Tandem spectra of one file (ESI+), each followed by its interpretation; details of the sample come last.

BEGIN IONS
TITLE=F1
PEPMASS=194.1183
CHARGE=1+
194.1177 100 C11H16NO2+ precursor
91.0543 47 C7H7+
135.0441 42 C8H7O2+
102.0553 5 C4H8NO2+
188.9250 4
107.0493 4 C7H7O+
177.0661 1
END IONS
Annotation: Composition C11H16NO2+; not identified further. (p = 1.00). RT = 0.9 min.
Structure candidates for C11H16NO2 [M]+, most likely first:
- benzyl-(carboxymethyl)-dimethylazanium, C[N+](C)(CC(=O)O)Cc1ccccc1 (6%)
- (4-carboxyphenyl)methyl-trimethylazanium, C[N+](C)(C)Cc1ccc(C(=O)O)cc1 (4%)
- something else (90%)

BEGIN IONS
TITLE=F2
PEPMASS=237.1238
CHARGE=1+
91.0544 100 C7H7+
108.0809 39 C7H10N+
220.0972 35 C12H14NO3+
84.0446 21 C4H6NO+
237.1237 11 C12H17N2O3+ precursor
191.1181 9 C11H15N2O+
130.0500 7 C5H8NO3+
END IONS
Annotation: Composition C12H17N2O3+; not identified further. Class: Carboxylic acids and derivatives. (p = 1.00). RT = 1.3 min

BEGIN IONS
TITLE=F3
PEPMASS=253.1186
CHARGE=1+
107.0492 100 C7H7O+
130.0500 33 C5H8NO3+
84.0446 13 C4H6NO+
124.0758 13 C7H10NO+
147.0765 9 C5H11N2O3+
253.1185 9 C12H17N2O4+ precursor
236.0917 4 C12H14NO4+
190.0863 3
120.0809 3
166.0865 3
235.1079 2
END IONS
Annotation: C12H17N2O4+; most likely C12H16N2O4 as [M+H]+. No structure assigned. Class: Carboxylic acids and derivatives. (p = 0.99). RT = 0.9 min.
Structure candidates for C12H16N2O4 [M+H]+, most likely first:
- NC(CCC(=O)NCc1ccc(O)cc1)C(=O)O (42%)
- NC(CCC(=O)NCc1ccccc1O)C(=O)O (7%)
- something else (51%)

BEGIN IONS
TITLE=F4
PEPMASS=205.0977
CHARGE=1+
188.0709 100 C11H10NO2+
146.0603 79 C9H8NO+
144.0810 14 C10H10N+
118.0652 10 C8H8N+
159.0926 8 C10H11N2+
170.0602 5 C11H8NO+
132.0810 5 C9H10N+
END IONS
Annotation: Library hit: Tryptophan; C11H12N2O2; [M+H]+; NC(Cc1c[nH]c2ccccc12)C(=O)O. Alternative with the same formula: O=C(O)CNCc1c[nH]c2ccccc12. (Organoheterocyclic compounds / Indoles and derivatives). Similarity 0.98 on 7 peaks. RT = 1.0 min

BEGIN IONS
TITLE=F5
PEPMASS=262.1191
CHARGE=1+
156.0770 100 C6H10N3O2+
107.0492 92 C7H7O+
88.0395 20 C3H6NO2+
110.0714 16 C5H8N3+
END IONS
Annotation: C13H16N3O3+; most likely C13H15N3O3 as [M+H]+. No structure assigned. Class: Carboxylic acids and derivatives. (p = 0.99). RT = 0.9 min

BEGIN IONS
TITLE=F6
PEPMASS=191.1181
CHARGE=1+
91.0544 100 C7H7+
84.0447 65 C4H6NO+
108.0810 38 C7H10N+
191.1188 6 C11H15N2O+ precursor
174.0917 4 C11H12NO+
END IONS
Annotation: C11H15N2O+; most likely C11H14N2O as [M+H]+. No structure assigned. (p = 0.98). RT = 1.2 min

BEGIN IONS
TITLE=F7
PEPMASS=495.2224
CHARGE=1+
259.1057 100 C12H16N2NaO3+
241.0952 37 C12H14N2NaO2+
152.0321 29 C5H7NNaO3+
214.0843 9 C11H13NNaO2+
242.0788 3
END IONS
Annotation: Composition C24H32N4NaO6+; not identified further. Class: Carboxylic acids and derivatives. (p = 0.97). RT = 1.2 min

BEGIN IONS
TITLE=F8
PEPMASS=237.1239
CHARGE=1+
91.0544 100 C7H7+
108.0809 41 C7H10N+
220.0973 36 C12H14NO3+
84.0447 20 C4H6NO+
237.1238 11 C12H17N2O3+ precursor
191.1181 9 C11H15N2O+
130.0501 8 C5H8NO3+
END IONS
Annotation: Composition C12H17N2O3+; not identified further. Class: Carboxylic acids and derivatives. (p = 1.00). RT = 1.2 min

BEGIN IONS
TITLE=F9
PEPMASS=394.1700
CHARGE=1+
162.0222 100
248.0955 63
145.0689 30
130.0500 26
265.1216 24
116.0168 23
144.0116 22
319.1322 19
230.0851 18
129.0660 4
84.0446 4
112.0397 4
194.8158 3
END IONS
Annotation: Not annotated. RT = 1.2 min

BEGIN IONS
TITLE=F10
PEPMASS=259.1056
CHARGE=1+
241.0952 100 C12H14N2NaO2+
259.1056 96 C12H16N2NaO3+ precursor
152.0321 68 C5H7NNaO3+
214.0842 35 C11H13NNaO2+
242.0789 9 C12H13NNaO3+
130.0630 2
END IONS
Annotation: C12H16N2NaO3+; most likely C12H16N2O3 as [M+Na]+. No structure assigned. (p = 0.99). RT = 1.1 min.
Structure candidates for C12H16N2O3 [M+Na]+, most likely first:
- 2-amino-5-(benzylamino)-5-oxopentanoic acid, NC(CCC(=O)NCc1ccccc1)C(=O)O (in silico) (13%)
- 2-amino-5-(4-methylanilino)-5-oxopentanoic acid, Cc1ccc(NC(=O)CCC(N)C(=O)O)cc1 (12%)
- something else (75%)

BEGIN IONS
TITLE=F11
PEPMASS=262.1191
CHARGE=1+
156.0771 100 C6H10N3O2+
107.0493 89 C7H7O+
88.0395 22 C3H6NO2+
110.0714 16 C5H8N3+
END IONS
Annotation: C13H16N3O3+; most likely C13H15N3O3 as [M+H]+. No structure assigned. Class: Carboxylic acids and derivatives. (p = 0.99). RT = 1.1 min

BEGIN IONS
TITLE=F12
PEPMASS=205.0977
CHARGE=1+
188.0708 100 C11H10NO2+
146.0602 74 C9H8NO+
144.0810 12 C10H10N+
118.0653 10 C8H8N+
159.0920 8 C10H11N2+
170.0603 5 C11H8NO+
132.0810 4 C9H10N+
END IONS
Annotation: [M+H]+, C11H12N2O2, NC(Cc1c[nH]c2ccccc12)C(=O)O, Tryptophan [level 2] The spectrum does not separate it from O=C(O)CNCc1c[nH]c2ccccc12. Class: Organoheterocyclic compounds / Indoles and derivatives. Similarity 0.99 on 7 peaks. RT = 1.2 min

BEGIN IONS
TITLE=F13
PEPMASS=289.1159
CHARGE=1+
289.1156 100 C13H18N2NaO4+ precursor
271.1060 96 C13H16N2NaO3+
152.0319 83 C5H7NNaO3+
244.0957 28 C12H15NNaO3+
272.0889 13 C13H15NNaO4+
160.0738 8 C8H11NNaO+
130.0499 5 C5H8NO3+
249.8670 4
END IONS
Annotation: C13H18N2NaO4+; most likely C13H18N2O4 as [M+Na]+. No structure assigned. Class: Carboxylic acids and derivatives. (p = 0.97). RT = 0.9 min.
Structure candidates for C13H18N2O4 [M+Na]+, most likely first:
- gamma-glutamyltyramine, NC(CCC(=O)NCCc1ccc(O)cc1)C(=O)O (16%)
- N5-(4-methoxybenzyl)glutamine, COc1ccc(CNC(=O)CCC(N)C(=O)O)cc1 (4%)
- something else (80%)

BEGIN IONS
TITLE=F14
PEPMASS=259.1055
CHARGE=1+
241.0951 100 C12H14N2NaO2+
259.1055 98 C12H16N2NaO3+ precursor
152.0320 63 C5H7NNaO3+
214.0841 34 C11H13NNaO2+
242.0792 10 C12H13NNaO3+
130.0632 2
END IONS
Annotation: C12H16N2NaO3+; most likely C12H16N2O3 as [M+Na]+. No structure assigned. Class: Carboxylic acids and derivatives. (p = 0.99). RT = 1.2 min.
Structure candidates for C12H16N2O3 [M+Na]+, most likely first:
- 2-amino-5-(benzylamino)-5-oxopentanoic acid, NC(CCC(=O)NCc1ccccc1)C(=O)O (in silico) (13%)
- 2-amino-5-(4-methylanilino)-5-oxopentanoic acid, Cc1ccc(NC(=O)CCC(N)C(=O)O)cc1 (12%)
- something else (75%)

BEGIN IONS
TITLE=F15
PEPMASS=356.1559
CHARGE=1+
127.0391 100 C6H7O3+
85.0286 76 C4H5O2+
105.0184 66 C3H5O4+
109.0287 36 C6H5O2+
303.1076 31 C13H19O8+
231.0500 28
97.0288 26 C5H5O2+
87.0078 25 C3H3O3+
145.0499 20 C6H9O4+
81.0338 17 C5H5O+
187.0605 13 C8H11O5+
99.0443 12 C5H7O2+
205.0709 11 C8H13O6+
101.0599 11 C5H9O2+
END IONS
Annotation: C13H26NO10+; most likely C13H22O10 as [M+NH4]+. No structure assigned. (p = 0.99). RT = 1.0 min

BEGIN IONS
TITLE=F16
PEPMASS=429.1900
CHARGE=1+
121.0648 100 C8H9O+
208.0604 69 C10H10NO4+
250.1070 57 C13H16NO4+
345.1465 55
130.0501 50 C5H8NO3+
393.1671 38 C19H25N2O7+
238.0718 32 C11H12NO5+
138.0918 21 C8H12NO+
97.0286 12 C5H5O2+
206.1176 12 C12H16NO2+
375.1560 11 C19H23N2O6+
135.1012 10 C6H15O3+
256.0818 10 C11H14NO6+
86.0601 9 C4H8NO+
END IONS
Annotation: C19H29N2O9+; most likely C19H28N2O9 as [M+H]+. No structure assigned. (p = 0.97). RT = 0.9 min

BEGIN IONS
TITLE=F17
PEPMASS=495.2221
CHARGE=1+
259.1056 100 C12H16N2NaO3+
241.0951 35 C12H14N2NaO2+
152.0320 26 C5H7NNaO3+
214.0843 9 C11H13NNaO2+
242.0800 3
END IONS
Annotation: Composition C24H32N4NaO6+; not identified further. Class: Carboxylic acids and derivatives. (p = 0.97). RT = 1.3 min

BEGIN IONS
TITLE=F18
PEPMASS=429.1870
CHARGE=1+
121.0649 100 C8H9O+
208.0604 76 C10H10NO4+
250.1073 55 C13H16NO4+
393.1656 54 C19H25N2O7+
345.1447 48 C18H21N2O5+
130.0498 41 C5H8NO3+
238.0720 33 C11H12NO5+
138.0916 28 C8H12NO+
97.0285 16 C5H5O2+
81.0339 15 C5H5O+
194.0817 14 C10H12NO3+
206.1172 14 C12H16NO2+
411.1762 13 C19H27N2O8+
86.0601 12 C4H8NO+
END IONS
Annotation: C19H29N2O9+; most likely C19H28N2O9 as [M+H]+. No structure assigned. (p = 0.98). RT = 0.9 min

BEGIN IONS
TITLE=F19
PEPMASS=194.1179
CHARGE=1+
194.1177 100 C11H16NO2+ precursor
135.0441 46 C8H7O2+
91.0543 16 C7H7+
107.0492 4 C7H7O+
188.9243 3
177.0657 1
121.0282 1
END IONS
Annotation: Composition C11H16NO2+; not identified further. (p = 1.00). RT = 0.9 min.
Structure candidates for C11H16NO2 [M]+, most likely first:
- benzyl-(carboxymethyl)-dimethylazanium, C[N+](C)(CC(=O)O)Cc1ccccc1 (6%)
- (4-carboxyphenyl)methyl-trimethylazanium, C[N+](C)(C)Cc1ccc(C(=O)O)cc1 (4%)
- something else (90%)

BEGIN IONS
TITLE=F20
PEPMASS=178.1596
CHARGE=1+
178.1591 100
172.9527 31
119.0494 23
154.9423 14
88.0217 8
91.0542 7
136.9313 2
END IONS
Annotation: No confident match or formula. RT = 1.2 min

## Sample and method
Species: Cucumis melo
MS platform: Q Exactive
Treatment: uninoculated control
Time: 5 days
Material: root, middle section
Data set: bacterized roots
Accession: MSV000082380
